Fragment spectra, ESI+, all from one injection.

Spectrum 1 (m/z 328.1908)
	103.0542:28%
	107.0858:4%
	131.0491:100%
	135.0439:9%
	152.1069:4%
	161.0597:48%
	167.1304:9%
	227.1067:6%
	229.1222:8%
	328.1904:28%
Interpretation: Composition C20H26NO3+; not identified further. (p = 1.00). RT = 7.1 min.
Fragment ions: 328.1904: C20H26NO3+ (precursor) | 229.1222: C15H17O2+ (C5H9NO lost) | 227.1067: C15H15O2+ | 161.0597: C10H9O2+ | 135.0439: C8H7O2+ | 131.0491: C9H7O+ | 107.0858: C8H11+ | 103.0542: C8H7+

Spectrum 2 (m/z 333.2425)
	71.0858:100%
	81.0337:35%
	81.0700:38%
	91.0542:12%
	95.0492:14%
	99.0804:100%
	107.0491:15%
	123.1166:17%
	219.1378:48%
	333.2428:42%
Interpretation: Composition C21H33O3+; not identified further. (p = 0.98). RT = 7.1 min.
Fragment ions: 333.2428: C21H33O3+ (precursor) | 219.1378: C14H19O2+ | 123.1166: C9H15+ | 107.0491: C7H7O+ | 99.0804: C6H11O+ | 95.0492: C6H7O+ | 91.0542: C7H7+ | 81.0700: C6H9+ | 81.0337: C5H5O+ | 71.0858: C5H11+

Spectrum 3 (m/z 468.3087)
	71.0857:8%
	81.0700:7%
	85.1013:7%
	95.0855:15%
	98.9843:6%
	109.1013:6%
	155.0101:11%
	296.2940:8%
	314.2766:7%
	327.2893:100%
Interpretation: [M+H]+ of LPE 17:0, C22H46NO7P (rule-based lipid annotation). The spectrum gives chain length, not branching or attachment site. RT = 7.1 min.
Fragment ions: 327.2893: C20H39O3+ | 296.2940: C19H38NO+ | 155.0101: C3H8O5P+ | 109.1013: C8H13+ | 98.9843: H4O4P+ | 95.0855: C7H11+ | 85.1013: C6H13+ | 81.0700: C6H9+ | 71.0857: C5H11+

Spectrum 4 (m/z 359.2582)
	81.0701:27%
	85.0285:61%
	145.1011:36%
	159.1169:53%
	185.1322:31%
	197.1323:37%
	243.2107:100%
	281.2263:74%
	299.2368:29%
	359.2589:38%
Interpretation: Composition C23H35O3+; not identified further. (p = 1.00). RT = 7.2 min.
Fragment ions: 359.2589: C23H35O3+ (precursor) | 299.2368: C21H31O+ (C2H4O2 lost) | 281.2263: C21H29+ (C2H6O3 lost) | 243.2107: C18H27+ | 197.1323: C15H17+ | 185.1322: C14H17+ | 159.1169: C12H15+ | 145.1011: C11H13+ | 85.0285: C4H5O2+ | 81.0701: C6H9+

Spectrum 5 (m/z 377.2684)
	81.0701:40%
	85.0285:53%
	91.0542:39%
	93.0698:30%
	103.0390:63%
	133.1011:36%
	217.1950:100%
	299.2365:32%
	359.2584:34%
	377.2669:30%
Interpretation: Tentative composition C23H37O4+. May be an in-source fragment. (p = 0.84). RT = 7.2 min.
Fragment ions: 377.2669: C23H37O4+ (precursor) | 359.2584: C23H35O3+ (H2O lost) | 299.2365: C21H31O+ (C2H6O3 lost) | 217.1950: C16H25+ | 133.1011: C10H13+ | 103.0390: C4H7O3+ | 93.0698: C7H9+ | 91.0542: C7H7+ | 85.0285: C4H5O2+ | 81.0701: C6H9+

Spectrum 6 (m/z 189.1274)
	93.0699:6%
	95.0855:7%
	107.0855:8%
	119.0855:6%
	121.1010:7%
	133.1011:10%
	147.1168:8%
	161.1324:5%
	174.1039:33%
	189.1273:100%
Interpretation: Composition C13H17O+; not identified further. (p = 0.99). RT = 7.2 min.
Fragment ions: 189.1273: C13H17O+ (precursor) | 174.1039: C12H14O+• | 161.1324: C12H17+ (CO lost) | 147.1168: C11H15+ (C2H2O lost) | 133.1011: C10H13+ (C3H4O lost) | 119.0855: C9H11+ (C4H6O lost) | 107.0855: C8H11+ (C5H6O lost) | 95.0855: C7H11+ (C6H6O lost) | 93.0699: C7H9+ (C6H8O lost)

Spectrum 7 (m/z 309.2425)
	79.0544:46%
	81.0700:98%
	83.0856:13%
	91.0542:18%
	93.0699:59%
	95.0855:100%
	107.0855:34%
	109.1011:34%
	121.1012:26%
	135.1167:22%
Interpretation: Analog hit: Avocadene 1-acetate | C=CCCCCCCCCCCCC(O)CC(O)COC(C)=O | [M+H-H2O]+ | delta -2.0157 | -H2. That gives C19H33O3+. The formula is firmer than the structure. RT = 7.2 min.
Fragment ions: 109.1011: C8H13+ | 107.0855: C8H11+ | 95.0855: C7H11+ | 93.0699: C7H9+ | 91.0542: C7H7+ | 83.0856: C6H11+ | 81.0700: C6H9+ | 79.0544: C6H7+

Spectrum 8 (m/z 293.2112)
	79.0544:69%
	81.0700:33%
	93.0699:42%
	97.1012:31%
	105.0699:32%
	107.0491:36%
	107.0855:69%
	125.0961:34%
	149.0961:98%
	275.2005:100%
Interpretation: Composition C18H29O3+; not identified further. (p = 1.00). RT = 7.2 min.
Fragment ions: 275.2005: C18H27O2+ (H2O lost) | 149.0961: C10H13O+ | 125.0961: C8H13O+ | 107.0855: C8H11+ | 107.0491: C7H7O+ | 105.0699: C8H9+ | 97.1012: C7H13+ | 93.0699: C7H9+ | 81.0700: C6H9+ | 79.0544: C6H7+

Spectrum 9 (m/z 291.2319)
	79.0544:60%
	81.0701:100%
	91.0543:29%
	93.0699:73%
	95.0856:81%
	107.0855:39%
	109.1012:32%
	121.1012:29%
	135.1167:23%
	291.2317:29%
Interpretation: Composition C19H31O2+; not identified further. (p = 1.00). RT = 7.2 min.
Fragment ions: 291.2317: C19H31O2+ (precursor) | 109.1012: C8H13+ | 107.0855: C8H11+ | 95.0856: C7H11+ | 93.0699: C7H9+ | 91.0543: C7H7+ | 81.0701: C6H9+ | 79.0544: C6H7+

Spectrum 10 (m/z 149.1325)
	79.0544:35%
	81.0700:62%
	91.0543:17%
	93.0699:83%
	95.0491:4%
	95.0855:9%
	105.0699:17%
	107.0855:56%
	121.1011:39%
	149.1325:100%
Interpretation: Composition C11H17+; not identified further. May be an in-source fragment. (p = 1.00). RT = 7.2 min.
Fragment ions: 149.1325: C11H17+ (precursor) | 107.0855: C8H11+ (C3H6 lost) | 105.0699: C8H9+ (C3H8 lost) | 95.0855: C7H11+ (C4H6 lost) | 93.0699: C7H9+ (C4H8 lost) | 91.0543: C7H7+ (C4H10 lost) | 81.0700: C6H9+ (C5H8 lost) | 79.0544: C6H7+ (C5H10 lost)

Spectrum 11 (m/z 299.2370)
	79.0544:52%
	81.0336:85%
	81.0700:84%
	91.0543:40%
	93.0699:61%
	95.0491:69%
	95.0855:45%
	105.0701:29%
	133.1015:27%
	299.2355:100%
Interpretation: Composition C21H31O+; not identified further. (p = 0.99). RT = 7.2 min.
Fragment ions: 299.2355: C21H31O+ (precursor) | 133.1015: C10H13+ | 105.0701: C8H9+ | 95.0855: C7H11+ | 95.0491: C6H7O+ | 93.0699: C7H9+ | 91.0543: C7H7+ | 81.0700: C6H9+ | 81.0336: C5H5O+ | 79.0544: C6H7+

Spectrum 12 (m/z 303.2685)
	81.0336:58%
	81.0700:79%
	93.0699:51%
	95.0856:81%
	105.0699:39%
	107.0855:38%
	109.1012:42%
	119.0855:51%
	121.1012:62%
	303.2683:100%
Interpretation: Composition C21H35O+; not identified further. (p = 1.00). RT = 7.2 min.
Fragment ions: 303.2683: C21H35O+ (precursor) | 119.0855: C9H11+ | 109.1012: C8H13+ | 107.0855: C8H11+ | 105.0699: C8H9+ | 95.0856: C7H11+ | 93.0699: C7H9+ | 81.0700: C6H9+ | 81.0336: C5H5O+

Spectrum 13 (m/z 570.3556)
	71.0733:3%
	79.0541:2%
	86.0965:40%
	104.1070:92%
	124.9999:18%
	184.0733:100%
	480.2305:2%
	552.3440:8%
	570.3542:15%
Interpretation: lysophosphatidylcholine; LPC 22:5; C30H52NO7P; [M+H]+. RT = 7.2 min.
Fragment ions: 570.3542: C30H53NO7P+ (precursor) | 552.3440: C30H51NO6P+ (H2O lost) | 184.0733: C5H15NO4P+ | 124.9999: C2H6O4P+ | 104.1070: C5H14NO+ | 86.0965: C5H12N+

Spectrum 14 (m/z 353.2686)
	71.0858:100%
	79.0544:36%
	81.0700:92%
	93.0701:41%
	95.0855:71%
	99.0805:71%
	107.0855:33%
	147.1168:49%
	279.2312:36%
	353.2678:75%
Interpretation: Composition C21H37O4+; not identified further. (p = 1.00). RT = 7.3 min.
Fragment ions: 353.2678: C21H37O4+ (precursor) | 279.2312: C18H31O2+ (C3H6O2 lost) | 147.1168: C11H15+ | 107.0855: C8H11+ | 99.0805: C6H11O+ | 95.0855: C7H11+ | 93.0701: C7H9+ | 81.0700: C6H9+ | 79.0544: C6H7+ | 71.0858: C5H11+

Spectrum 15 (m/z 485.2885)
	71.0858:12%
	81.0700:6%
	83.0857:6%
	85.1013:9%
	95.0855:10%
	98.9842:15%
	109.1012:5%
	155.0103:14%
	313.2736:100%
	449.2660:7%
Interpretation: Tentative: LPG 16:0 (C22H45O9P, [M+H]+). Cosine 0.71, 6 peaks. RT = 7.3 min.
Fragment ions: 449.2660: C22H42O7P+ (2 H2O lost) | 313.2736: C19H37O3+ | 155.0103: C3H8O5P+ | 109.1012: C8H13+

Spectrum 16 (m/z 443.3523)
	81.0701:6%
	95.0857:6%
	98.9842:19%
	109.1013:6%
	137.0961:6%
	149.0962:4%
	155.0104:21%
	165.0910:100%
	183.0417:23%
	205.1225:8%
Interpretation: Composition C29H47O3+; not identified further. (p = 0.97). RT = 7.3 min.
Fragment ions: 205.1225: C13H17O2+ | 165.0910: C10H13O2+ | 149.0962: C10H13O+ | 137.0961: C9H13O+ | 109.1013: C8H13+ | 95.0857: C7H11+ | 81.0701: C6H9+

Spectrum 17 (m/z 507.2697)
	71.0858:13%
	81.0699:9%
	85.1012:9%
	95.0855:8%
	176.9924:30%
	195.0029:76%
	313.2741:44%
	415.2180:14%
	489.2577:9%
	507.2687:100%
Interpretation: Lipid LPG 16:0 (C22H45O9P, [M+Na]+); chains and positions are not fixed. (p = 0.92). RT = 7.3 min.
Fragment ions: 507.2687: C22H45NaO9P+ (precursor) | 489.2577: C22H43NaO8P+ (H2O lost) | 313.2741: C19H37O3+ | 195.0029: C3H9NaO6P+ | 176.9924: C3H7NaO5P+ | 95.0855: C7H11+ | 85.1012: C6H13+ | 81.0699: C6H9+ | 71.0858: C5H11+

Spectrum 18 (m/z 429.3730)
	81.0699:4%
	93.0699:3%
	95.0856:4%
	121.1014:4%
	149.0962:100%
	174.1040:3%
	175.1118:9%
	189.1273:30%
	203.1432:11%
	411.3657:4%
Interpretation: Composition C29H49O2+; not identified further. (p = 1.00). RT = 7.3 min.
Fragment ions: 203.1432: C14H19O+ | 189.1273: C13H17O+ | 175.1118: C12H15O+ | 149.0962: C10H13O+

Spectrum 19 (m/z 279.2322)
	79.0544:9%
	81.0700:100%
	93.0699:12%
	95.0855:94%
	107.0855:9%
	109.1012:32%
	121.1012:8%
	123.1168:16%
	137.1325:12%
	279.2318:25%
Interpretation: C18H30O2, seen as [M+H]+: FA 18:3. The chain is known only by its carbons and double bonds. Possibly an in-source product of scan 14. RT = 7.3 min.
Fragment ions: 279.2318: C18H31O2+ (precursor) | 137.1325: C10H17+ | 123.1168: C9H15+ | 109.1012: C8H13+ | 107.0855: C8H11+ | 95.0855: C7H11+ | 93.0699: C7H9+ | 81.0700: C6H9+ | 79.0544: C6H7+

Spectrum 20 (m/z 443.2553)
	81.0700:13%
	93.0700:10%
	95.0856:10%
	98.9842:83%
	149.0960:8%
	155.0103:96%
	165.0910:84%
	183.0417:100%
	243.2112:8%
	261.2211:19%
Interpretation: Composition C23H40O6P+; not identified further. This ion alone may not settle the call. (p = 0.94). RT = 7.3 min.
Fragment ions: 261.2211: C18H29O+ | 243.2112: C18H27+ | 183.0417: C5H12O5P+ | 165.0910: C10H13O2+ | 155.0103: C3H8O5P+ | 149.0960: C10H13O+ | 98.9842: H4O4P+ | 95.0856: C7H11+ | 93.0700: C7H9+ | 81.0700: C6H9+

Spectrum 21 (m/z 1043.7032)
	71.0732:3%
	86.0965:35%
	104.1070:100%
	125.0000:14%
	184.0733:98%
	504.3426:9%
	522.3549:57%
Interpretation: Composition C52H105N2O14P2+; not identified further. (p = 0.99). RT = 7.4 min.
Fragment ions: 184.0733: C5H15NO4P+ | 125.0000: C2H6O4P+ | 104.1070: C5H14NO+ | 86.0965: C5H12N+

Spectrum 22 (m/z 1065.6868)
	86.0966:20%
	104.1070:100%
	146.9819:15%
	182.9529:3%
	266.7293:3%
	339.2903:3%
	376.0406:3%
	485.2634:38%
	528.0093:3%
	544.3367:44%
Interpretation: Composition C52H104N2NaO14P2+; not identified further. (p = 0.99). RT = 7.4 min.
Fragment ions: 146.9819: C2H5NaO4P+ | 104.1070: C5H14NO+ | 86.0966: C5H12N+

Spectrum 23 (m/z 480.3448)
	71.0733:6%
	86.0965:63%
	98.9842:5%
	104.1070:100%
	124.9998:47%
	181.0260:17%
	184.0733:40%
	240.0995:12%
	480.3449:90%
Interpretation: Composition C24H51NO6P+; not identified further. (p = 1.00). RT = 7.4 min.
Fragment ions: 480.3449: C24H51NO6P+ (precursor) | 240.0995: C8H19NO5P+ | 184.0733: C5H15NO4P+ | 181.0260: C5H10O5P+ | 124.9998: C2H6O4P+ | 104.1070: C5H14NO+ | 98.9842: H4O4P+ | 86.0965: C5H12N+

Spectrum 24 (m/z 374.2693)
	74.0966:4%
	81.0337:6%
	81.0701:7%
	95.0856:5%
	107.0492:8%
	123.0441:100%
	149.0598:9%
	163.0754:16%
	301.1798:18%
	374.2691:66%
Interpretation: Composition C23H36NO3+; not identified further. (p = 1.00). RT = 7.4 min.
Fragment ions: 374.2691: C23H36NO3+ (precursor) | 301.1798: C19H25O3+ (C4H11N lost) | 163.0754: C10H11O2+ | 149.0598: C9H9O2+ | 123.0441: C7H7O2+ | 107.0492: C7H7O+ | 95.0856: C7H11+ | 81.0701: C6H9+ | 81.0337: C5H5O+ | 74.0966: C4H12N+

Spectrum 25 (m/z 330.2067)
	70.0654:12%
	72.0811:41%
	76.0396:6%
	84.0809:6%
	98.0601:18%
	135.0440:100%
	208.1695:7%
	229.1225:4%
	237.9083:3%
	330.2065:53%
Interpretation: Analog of Piperolein B (O=C(CCCCCCC=Cc1ccc2c(c1)OCO2)N1CCCCC1); mass difference -14.0157, -CH2. Likely C20H27NO3, observed as [M+H]+. Probably one CH2 fewer (demethylated form or lower homolog); the site is not known. The scaffold is a hypothesis. RT = 7.4 min.
Fragment ions: 330.2065: C20H28NO3+ (precursor) | 208.1695: C13H22NO+ | 135.0440: C8H7O2+ | 98.0601: C5H8NO+ | 84.0809: C5H10N+ | 72.0811: C4H10N+ | 70.0654: C4H8N+

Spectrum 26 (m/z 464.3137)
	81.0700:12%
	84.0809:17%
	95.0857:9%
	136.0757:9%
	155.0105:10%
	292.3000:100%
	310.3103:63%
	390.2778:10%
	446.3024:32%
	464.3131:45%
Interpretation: [M+H]+ of LPE O-18:2, C23H46NO6P; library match, given at the level the spectrum supports. RT = 7.5 min.
Fragment ions: 464.3131: C23H47NO6P+ (precursor) | 446.3024: C23H45NO5P+ (H2O lost) | 390.2778: C20H41NO4P+ (C3H6O2 lost) | 310.3103: C20H40NO+ | 292.3000: C20H38N+ | 155.0105: C3H8O5P+ | 95.0857: C7H11+ | 84.0809: C5H10N+ | 81.0700: C6H9+

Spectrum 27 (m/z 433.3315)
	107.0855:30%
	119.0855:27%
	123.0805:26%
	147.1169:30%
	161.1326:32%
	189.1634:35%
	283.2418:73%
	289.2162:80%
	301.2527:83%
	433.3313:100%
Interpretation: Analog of Hecogenin (CC1CCC2(OC1)OC1CC3C4CCC5CC(O)CCC5(C)C4CC(=O)C3(C)C1C2C); mass difference +2.0157, +H2. Ion C27H45O4+, neutral C27H44O4. Treat the relationship as a lead only. RT = 7.5 min.
Fragment ions: 433.3313: C27H45O4+ (precursor) | 301.2527: C21H33O+ | 289.2162: C19H29O2+ | 283.2418: C21H31+ | 189.1634: C14H21+ | 161.1326: C12H17+ | 147.1169: C11H15+ | 119.0855: C9H11+ | 107.0855: C8H11+

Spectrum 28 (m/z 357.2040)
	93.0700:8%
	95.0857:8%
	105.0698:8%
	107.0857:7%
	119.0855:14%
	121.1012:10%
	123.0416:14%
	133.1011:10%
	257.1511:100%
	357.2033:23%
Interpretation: C20H30NaO4+; most likely C20H30O4 as [M+Na]+. No structure assigned. (p = 0.95). RT = 7.5 min.
Ranked candidates for C20H30O4 [M+Na]+: CC=C(C)C(=O)OC1C=C(C(=O)O)CCC=C(C)CCCC1(C)C: 0.12 | Lapidine, CC=C(C)C(=O)OC1CC(C)=CC(=O)C2(C)CCC(O)(C(C)C)C12: 0.08 | not listed: 0.80
Fragment ions: 357.2033: C20H30NaO4+ (precursor) | 257.1511: C15H22NaO2+ | 133.1011: C10H13+ | 123.0416: C5H8NaO2+ | 119.0855: C9H11+ | 107.0857: C8H11+ | 105.0698: C8H9+ | 95.0857: C7H11+ | 93.0700: C7H9+

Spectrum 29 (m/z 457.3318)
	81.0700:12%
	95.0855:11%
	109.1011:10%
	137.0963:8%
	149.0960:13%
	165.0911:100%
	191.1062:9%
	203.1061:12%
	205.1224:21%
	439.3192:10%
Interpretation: Composition C29H45O4+; not identified further. Class: Prenol lipids. (p = 1.00). RT = 7.5 min.
Fragment ions: 205.1224: C13H17O2+ | 203.1061: C13H15O2+ | 191.1062: C12H15O2+ | 165.0911: C10H13O2+ | 149.0960: C10H13O+ | 137.0963: C9H13O+ | 109.1011: C8H13+ | 95.0855: C7H11+ | 81.0700: C6H9+

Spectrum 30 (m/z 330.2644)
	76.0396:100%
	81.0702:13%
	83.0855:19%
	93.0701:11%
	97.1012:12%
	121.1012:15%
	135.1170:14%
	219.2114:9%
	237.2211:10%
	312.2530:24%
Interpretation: C18H36NO4+; most likely C18H35NO4 as [M+H]+. No structure assigned. (p = 0.98). RT = 7.5 min.
Ranked candidates for C18H35NO4 [M+H]+: 3-hydroxyhexadecanoyl glycine, CCCCCCCCCCCCCC(O)CC(=O)NCC(=O)O: 0.30 | CCCCCCCCCC(O)CCCCCC(=O)NCC(=O)O (in silico): 0.03 | not listed: 0.67
Fragment ions: 312.2530: C18H34NO3+ (H2O lost) | 237.2211: C16H29O+ (C2H7NO3 lost) | 219.2114: C16H27+ | 97.1012: C7H13+ | 93.0701: C7H9+ | 83.0855: C6H11+ | 81.0702: C6H9+ | 76.0396: C2H6NO2+

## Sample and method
Organisms in the study include: Homo sapiens, Solanum lycopersicum
Mass spectrometer: Q Exactive
Run details: method: C18-polar chromatography, positive mode, Q Exactive; group: mixture percent fecal 1_fecal 2_tomato_serum: 20_20_40_20; material: mixture of extracts; extract: 70/30 methanol/water, SPE
Data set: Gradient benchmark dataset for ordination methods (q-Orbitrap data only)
